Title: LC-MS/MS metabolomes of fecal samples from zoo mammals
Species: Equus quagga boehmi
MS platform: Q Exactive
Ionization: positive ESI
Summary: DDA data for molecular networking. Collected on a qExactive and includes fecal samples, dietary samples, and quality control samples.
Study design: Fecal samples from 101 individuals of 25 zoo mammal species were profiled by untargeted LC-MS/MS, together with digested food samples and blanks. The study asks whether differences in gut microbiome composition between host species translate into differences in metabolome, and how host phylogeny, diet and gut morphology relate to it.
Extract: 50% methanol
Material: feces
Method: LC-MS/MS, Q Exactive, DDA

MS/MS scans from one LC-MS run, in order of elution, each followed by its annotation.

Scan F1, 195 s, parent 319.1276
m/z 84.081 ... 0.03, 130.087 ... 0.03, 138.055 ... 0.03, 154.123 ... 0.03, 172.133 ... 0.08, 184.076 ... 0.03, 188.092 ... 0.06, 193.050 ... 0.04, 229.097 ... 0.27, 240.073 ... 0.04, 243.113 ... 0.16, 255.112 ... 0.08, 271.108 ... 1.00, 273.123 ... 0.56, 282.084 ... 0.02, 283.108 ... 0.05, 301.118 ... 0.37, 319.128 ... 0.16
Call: C16H19N2O5+; most likely C16H18N2O5 as [M+H]+. No structure assigned.
Assigned peaks: 188.092 C8H14NO4+; 229.097 C13H13N2O2+; 243.113 C14H15N2O2+; 255.112 C15H15N2O2+; 271.108 C15H15N2O3+; 273.123 C15H17N2O3+; 283.108 C16H15N2O3+; 301.118 C16H17N2O4+; 319.128 C16H19N2O5+ precursor

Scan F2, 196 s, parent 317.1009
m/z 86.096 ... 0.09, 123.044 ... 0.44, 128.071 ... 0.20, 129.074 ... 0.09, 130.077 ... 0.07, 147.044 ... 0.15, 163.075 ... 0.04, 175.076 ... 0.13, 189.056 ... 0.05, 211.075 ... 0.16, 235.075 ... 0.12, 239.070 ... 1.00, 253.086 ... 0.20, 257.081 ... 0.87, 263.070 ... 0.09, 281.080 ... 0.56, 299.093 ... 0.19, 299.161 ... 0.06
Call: C17H17O6+; most likely C17H16O6 as [M+H]+. No structure assigned.
Assigned peaks: 123.044 C7H7O2+; 147.044 C9H7O2+; 163.075 C10H11O2+; 175.076 C11H11O2+; 211.075 C14H11O2+; 235.075 C16H11O2+; 239.070 C15H11O3+; 253.086 C16H13O3+; 257.081 C15H13O4+; 263.070 C17H11O3+; 281.080 C17H13O4+

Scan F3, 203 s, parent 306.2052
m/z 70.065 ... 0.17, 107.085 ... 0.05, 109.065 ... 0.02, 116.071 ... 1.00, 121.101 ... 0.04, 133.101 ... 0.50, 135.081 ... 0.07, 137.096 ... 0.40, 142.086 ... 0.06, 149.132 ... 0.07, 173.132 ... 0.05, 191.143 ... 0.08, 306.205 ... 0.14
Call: Composition C18H28NO3+; not identified further.
Assigned peaks: 70.065 C4H8N+; 107.085 C8H11+; 116.071 C5H10NO2+; 121.101 C9H13+; 133.101 C10H13+; 135.081 C9H11O+; 137.096 C9H13O+; 142.086 C7H12NO2+; 149.132 C11H17+; 173.132 C13H17+; 191.143 C13H19O+; 306.205 C18H28NO3+ precursor

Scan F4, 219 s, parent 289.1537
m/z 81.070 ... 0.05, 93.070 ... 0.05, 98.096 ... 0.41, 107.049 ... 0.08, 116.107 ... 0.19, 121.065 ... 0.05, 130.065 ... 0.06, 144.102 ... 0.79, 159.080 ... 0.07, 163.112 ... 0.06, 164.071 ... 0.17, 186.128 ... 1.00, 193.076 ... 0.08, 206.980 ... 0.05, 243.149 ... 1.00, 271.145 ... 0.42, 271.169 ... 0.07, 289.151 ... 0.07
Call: C16H21N2O3+; most likely C16H20N2O3 as [M+H]+. No structure assigned.
Assigned peaks: 81.070 C6H9+; 93.070 C7H9+; 98.096 C6H12N+; 107.049 C7H7O+; 116.107 C6H14NO+; 121.065 C8H9O+; 130.065 C9H8N+; 144.102 C7H14NO2+; 159.080 C11H11O+; 163.112 C11H15O+; 164.071 C9H10NO2+; 186.128 C13H16N+; 193.076 C13H9N2+; 243.149 C15H19N2O+; 271.145 C16H19N2O2+
Ranked candidates for C16H20N2O3 [M+H]+: 15% CCC(C)C(NCC(=O)c1c[nH]c2ccccc12)C(=O)O (in silico); 85% something else

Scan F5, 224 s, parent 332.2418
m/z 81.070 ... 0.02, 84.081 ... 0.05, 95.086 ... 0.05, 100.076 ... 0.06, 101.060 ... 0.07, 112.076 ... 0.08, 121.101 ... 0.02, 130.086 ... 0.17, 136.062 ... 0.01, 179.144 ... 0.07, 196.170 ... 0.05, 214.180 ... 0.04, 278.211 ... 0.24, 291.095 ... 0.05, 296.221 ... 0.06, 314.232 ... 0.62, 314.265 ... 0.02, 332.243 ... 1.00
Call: C17H34NO5+; most likely C17H33NO5 as [M+H]+. No structure assigned. Class: Fatty Acyls.
Assigned peaks: 84.081 C5H10N+; 95.086 C7H11+; 100.076 C5H10NO+; 101.060 C5H9O2+; 112.076 C6H10NO+; 130.086 C6H12NO2+; 179.144 C12H19O+; 196.170 C12H22NO+; 214.180 C12H24NO2+; 278.211 C17H28NO2+; 296.221 C17H30NO3+; 314.232 C17H32NO4+; 332.243 C17H34NO5+ precursor

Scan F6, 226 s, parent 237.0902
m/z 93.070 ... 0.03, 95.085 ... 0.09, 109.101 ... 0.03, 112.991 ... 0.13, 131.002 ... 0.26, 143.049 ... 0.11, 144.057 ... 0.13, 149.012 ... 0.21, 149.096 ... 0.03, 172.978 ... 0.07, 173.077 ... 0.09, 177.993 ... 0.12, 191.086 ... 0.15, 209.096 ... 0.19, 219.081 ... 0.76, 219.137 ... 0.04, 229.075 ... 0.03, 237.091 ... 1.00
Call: C16H13O2+; most likely C16H12O2 as [M+H]+. No structure assigned.
Assigned peaks: 143.049 C10H7O+; 144.057 C10H8O+•; 191.086 C15H11+; 209.096 C15H13O+; 219.081 C16H11O+; 237.091 C16H13O2+ precursor

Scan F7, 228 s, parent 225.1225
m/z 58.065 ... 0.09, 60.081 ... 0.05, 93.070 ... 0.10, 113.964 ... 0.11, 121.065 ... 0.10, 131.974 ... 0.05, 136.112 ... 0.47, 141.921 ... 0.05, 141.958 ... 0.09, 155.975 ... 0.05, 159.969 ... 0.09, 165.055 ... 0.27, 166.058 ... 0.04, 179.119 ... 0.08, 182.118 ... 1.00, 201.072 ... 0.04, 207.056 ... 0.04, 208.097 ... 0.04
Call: C11H17N2O3+; most likely C11H16N2O3 as [M+H]+. No structure assigned.
Assigned peaks: 58.065 C3H8N+; 60.081 C3H10N+; 93.070 C7H9+; 121.065 C8H9O+; 136.112 C9H14N+; 165.055 C9H9O3+; 179.119 C10H15N2O+; 182.118 C10H16NO2+; 208.097 C11H14NO3+

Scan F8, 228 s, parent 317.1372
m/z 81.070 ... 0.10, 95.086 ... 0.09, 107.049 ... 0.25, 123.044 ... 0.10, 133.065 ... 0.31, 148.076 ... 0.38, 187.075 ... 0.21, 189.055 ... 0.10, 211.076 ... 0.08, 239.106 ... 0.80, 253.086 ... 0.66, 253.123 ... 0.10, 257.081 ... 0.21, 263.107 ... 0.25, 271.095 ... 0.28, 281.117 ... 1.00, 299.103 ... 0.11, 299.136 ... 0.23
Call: C18H21O5+; most likely C18H20O5 as [M+H]+. No structure assigned.
Assigned peaks: 81.070 C6H9+; 95.086 C7H11+; 107.049 C7H7O+; 123.044 C7H7O2+; 133.065 C9H9O+; 187.075 C12H11O2+; 189.055 C11H9O3+; 211.076 C14H11O2+; 239.106 C16H15O2+; 253.086 C16H13O3+; 253.123 C17H17O2+; 257.081 C15H13O4+; 263.107 C18H15O2+; 281.117 C18H17O3+
Ranked candidates for C18H20O5 [M+H]+: 17% Honokitriol, C=CCc1cc(-c2cc(C(O)C(O)CO)ccc2O)ccc1O; 10% C=CCc1ccc(O)c(-c2cc(C(O)C(O)CO)ccc2O)c1; 6% O=C(O)CCc1ccc(O)c(-c2cc(CCCO)ccc2O)c1 (in silico); 3% O=C(O)CCc1cc(O)cc(C(CO)Cc2cccc(O)c2)c1; 64% something else

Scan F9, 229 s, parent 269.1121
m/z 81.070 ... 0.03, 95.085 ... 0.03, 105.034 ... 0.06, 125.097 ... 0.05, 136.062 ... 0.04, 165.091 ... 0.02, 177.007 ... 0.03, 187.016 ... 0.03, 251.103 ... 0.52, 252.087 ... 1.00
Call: Composition C12H17N2O5+; not identified further.
Assigned peaks: 105.034 C7H5O+; 125.097 C8H13O+; 251.103 C12H15N2O4+; 252.087 C12H14NO5+

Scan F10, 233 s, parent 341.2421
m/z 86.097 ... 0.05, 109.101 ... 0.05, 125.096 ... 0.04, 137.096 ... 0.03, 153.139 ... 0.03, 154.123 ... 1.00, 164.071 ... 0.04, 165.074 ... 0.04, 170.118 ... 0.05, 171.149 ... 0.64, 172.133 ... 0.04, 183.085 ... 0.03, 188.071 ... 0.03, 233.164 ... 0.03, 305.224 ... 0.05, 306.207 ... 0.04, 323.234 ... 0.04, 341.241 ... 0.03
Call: C18H33N2O4+; most likely C18H32N2O4 as [M+H]+. No structure assigned.
Assigned peaks: 86.097 C5H12N+; 109.101 C8H13+; 154.123 C9H16NO+; 164.071 C9H10NO2+; 170.118 C9H16NO2+; 171.149 C9H19N2O+; 306.207 C18H28NO3+; 341.241 C18H33N2O4+ precursor

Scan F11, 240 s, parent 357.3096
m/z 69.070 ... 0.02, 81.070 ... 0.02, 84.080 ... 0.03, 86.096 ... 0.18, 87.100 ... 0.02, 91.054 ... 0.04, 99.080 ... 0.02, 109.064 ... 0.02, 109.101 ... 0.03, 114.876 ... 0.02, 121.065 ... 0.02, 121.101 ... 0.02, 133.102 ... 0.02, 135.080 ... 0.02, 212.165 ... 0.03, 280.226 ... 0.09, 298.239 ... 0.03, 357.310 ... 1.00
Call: Composition C20H41N2O3+; not identified further.
Assigned peaks: 69.070 C5H9+; 81.070 C6H9+; 84.080 C5H10N+; 86.096 C5H12N+; 91.054 C7H7+; 99.080 C6H11O+; 109.064 C7H9O+; 109.101 C8H13+; 121.065 C8H9O+; 121.101 C9H13+; 133.102 C10H13+; 135.080 C9H11O+; 212.165 C12H22NO2+; 357.310 C20H41N2O3+ precursor

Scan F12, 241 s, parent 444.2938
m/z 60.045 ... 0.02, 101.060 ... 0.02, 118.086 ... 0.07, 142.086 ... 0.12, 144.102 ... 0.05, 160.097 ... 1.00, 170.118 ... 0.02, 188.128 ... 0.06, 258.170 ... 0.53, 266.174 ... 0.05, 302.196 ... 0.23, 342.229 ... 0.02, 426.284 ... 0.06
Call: Ion formula probably C23H42NO7+.
Assigned peaks: 118.086 C5H12NO2+; 142.086 C7H12NO2+; 144.102 C7H14NO2+; 160.097 C7H14NO3+; 188.128 C9H18NO3+; 258.170 C13H24NO4+; 302.196 C15H28NO5+; 426.284 C23H40NO6+

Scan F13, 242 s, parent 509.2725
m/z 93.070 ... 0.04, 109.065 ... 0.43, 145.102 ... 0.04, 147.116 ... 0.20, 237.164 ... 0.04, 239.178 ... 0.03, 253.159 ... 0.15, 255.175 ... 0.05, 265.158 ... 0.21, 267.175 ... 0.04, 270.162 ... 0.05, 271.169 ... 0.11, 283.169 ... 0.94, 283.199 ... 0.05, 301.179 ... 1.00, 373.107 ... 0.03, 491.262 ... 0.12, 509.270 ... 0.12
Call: Composition C27H41O9+; not identified further.
Assigned peaks: 109.065 C7H9O+; 147.116 C11H15+; 237.164 C18H21+; 253.159 C18H21O+; 255.175 C18H23O+; 265.158 C19H21O+; 267.175 C19H23O+; 271.169 C18H23O2+; 283.169 C19H23O2+; 301.179 C19H25O3+; 509.270 C27H41O9+ precursor

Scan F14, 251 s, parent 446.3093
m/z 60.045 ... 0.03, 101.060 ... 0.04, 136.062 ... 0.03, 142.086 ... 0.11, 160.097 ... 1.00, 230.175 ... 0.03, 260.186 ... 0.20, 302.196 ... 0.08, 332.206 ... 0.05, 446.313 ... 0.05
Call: Ion formula probably C23H44NO7+.
Assigned peaks: 101.060 C5H9O2+; 142.086 C7H12NO2+; 160.097 C7H14NO3+; 260.186 C13H26NO4+; 302.196 C15H28NO5+; 332.206 C16H30NO6+; 446.313 C23H44NO7+ precursor
Ranked candidates for C23H43NO7 [M+H]+: 33% CCC1CCC(C)C(OC2C(C)CC(C)C(OC3OCC(C)(O)C(NC)C3O)C2O)O1; 67% something else

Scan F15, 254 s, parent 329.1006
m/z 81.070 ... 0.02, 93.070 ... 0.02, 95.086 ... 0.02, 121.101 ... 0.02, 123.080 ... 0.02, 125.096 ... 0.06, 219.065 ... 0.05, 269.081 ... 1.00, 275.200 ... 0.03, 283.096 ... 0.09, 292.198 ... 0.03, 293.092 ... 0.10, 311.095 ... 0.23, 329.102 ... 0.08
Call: Composition C18H17O6+; not identified further.
Assigned peaks: 219.065 C12H11O4+; 269.081 C16H13O4+; 283.096 C17H15O4+; 329.102 C18H17O6+ precursor

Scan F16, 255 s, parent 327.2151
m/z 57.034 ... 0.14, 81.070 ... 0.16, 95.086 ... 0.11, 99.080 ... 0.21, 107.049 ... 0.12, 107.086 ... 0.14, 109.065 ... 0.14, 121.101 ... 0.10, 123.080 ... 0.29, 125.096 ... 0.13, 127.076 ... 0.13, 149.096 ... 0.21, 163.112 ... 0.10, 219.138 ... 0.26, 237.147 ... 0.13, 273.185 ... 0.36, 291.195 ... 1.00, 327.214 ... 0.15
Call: C18H31O5+; most likely C18H30O5 as [M+H]+. No structure assigned.
Assigned peaks: 57.034 C3H5O+; 81.070 C6H9+; 95.086 C7H11+; 99.080 C6H11O+; 107.049 C7H7O+; 107.086 C8H11+; 109.065 C7H9O+; 121.101 C9H13+; 123.080 C8H11O+; 125.096 C8H13O+; 127.076 C7H11O2+; 149.096 C10H13O+; 163.112 C11H15O+; 273.185 C18H25O2+; 291.195 C18H27O3+; 327.214 C18H31O5+ precursor

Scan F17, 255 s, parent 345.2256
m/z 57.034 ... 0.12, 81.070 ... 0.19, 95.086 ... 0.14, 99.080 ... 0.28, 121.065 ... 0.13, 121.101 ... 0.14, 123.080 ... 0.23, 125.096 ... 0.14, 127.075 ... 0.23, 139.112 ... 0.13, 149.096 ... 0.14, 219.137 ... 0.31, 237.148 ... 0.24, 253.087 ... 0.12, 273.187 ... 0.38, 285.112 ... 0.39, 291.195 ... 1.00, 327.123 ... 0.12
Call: C18H33O6+; most likely C18H32O6 as [M+H]+. No structure assigned.
Assigned peaks: 57.034 C3H5O+; 81.070 C6H9+; 95.086 C7H11+; 99.080 C6H11O+; 121.065 C8H9O+; 121.101 C9H13+; 123.080 C8H11O+; 125.096 C8H13O+; 127.075 C7H11O2+; 139.112 C9H15O+; 149.096 C10H13O+; 291.195 C18H27O3+
Ranked candidates for C18H32O6 [M+H]+: 7% delta14-9-PhytoF, CCC(O)C=CC(O)C1CC(O)C(CCCCCCCC(=O)O)O1; 5% FA 18:2+4O, CCC(O)C1CC(O)C(C=CC(O)CCCCCCCC(=O)O)O1; 4% delta14-10-PhytoF, CCC(O)C=CC1OC(C(O)CCCCCCCC(=O)O)CC1O; 84% something else

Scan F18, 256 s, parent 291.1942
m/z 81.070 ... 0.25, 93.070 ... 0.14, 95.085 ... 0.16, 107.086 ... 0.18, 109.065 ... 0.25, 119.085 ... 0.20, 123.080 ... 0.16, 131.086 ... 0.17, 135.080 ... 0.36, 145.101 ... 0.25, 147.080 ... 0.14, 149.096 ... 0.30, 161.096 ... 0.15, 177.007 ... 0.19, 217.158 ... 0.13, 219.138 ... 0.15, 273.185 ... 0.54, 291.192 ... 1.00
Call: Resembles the [M+H]+ spectrum of 8-[3-oxo-2-[(E)-pent-2-enyl]cyclopenten-1-yl]octanoic acid (CCC=CCC1=C(CCCCCCCC(=O)O)CCC1=O, m/z 293.2111); the precursor differs by -H2. Formula C18H26O3, [M+H]+. Treat the relationship as a lead only. May be an in-source fragment of F16.
Assigned peaks: 81.070 C6H9+; 93.070 C7H9+; 95.085 C7H11+; 107.086 C8H11+; 109.065 C7H9O+; 119.085 C9H11+; 123.080 C8H11O+; 131.086 C10H11+; 135.080 C9H11O+; 145.101 C11H13+; 147.080 C10H11O+; 149.096 C10H13O+; 161.096 C11H13O+; 219.138 C14H19O2+; 273.185 C18H25O2+

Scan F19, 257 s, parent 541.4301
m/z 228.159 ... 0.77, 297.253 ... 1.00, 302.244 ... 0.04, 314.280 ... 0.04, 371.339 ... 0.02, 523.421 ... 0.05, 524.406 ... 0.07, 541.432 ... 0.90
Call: C29H57N4O5+; most likely C29H56N4O5 as [M+H]+. No structure assigned. Class: Fatty Acyls.
Assigned peaks: 228.159 C12H22NO3+; 297.253 C17H33N2O2+; 314.280 C17H36N3O2+; 523.421 C29H55N4O4+; 524.406 C29H54N3O5+; 541.432 C29H57N4O5+ precursor

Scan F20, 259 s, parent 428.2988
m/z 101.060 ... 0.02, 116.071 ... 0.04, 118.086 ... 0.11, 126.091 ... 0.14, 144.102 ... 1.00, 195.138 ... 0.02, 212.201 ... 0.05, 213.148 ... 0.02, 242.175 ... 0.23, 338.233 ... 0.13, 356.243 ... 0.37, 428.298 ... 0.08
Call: Ion formula probably C23H42NO6+.
Assigned peaks: 118.086 C5H12NO2+; 126.091 C7H12NO+; 144.102 C7H14NO2+; 212.201 C13H26NO+; 242.175 C13H24NO3+; 338.233 C19H32NO4+; 356.243 C19H34NO5+; 428.298 C23H42NO6+ precursor
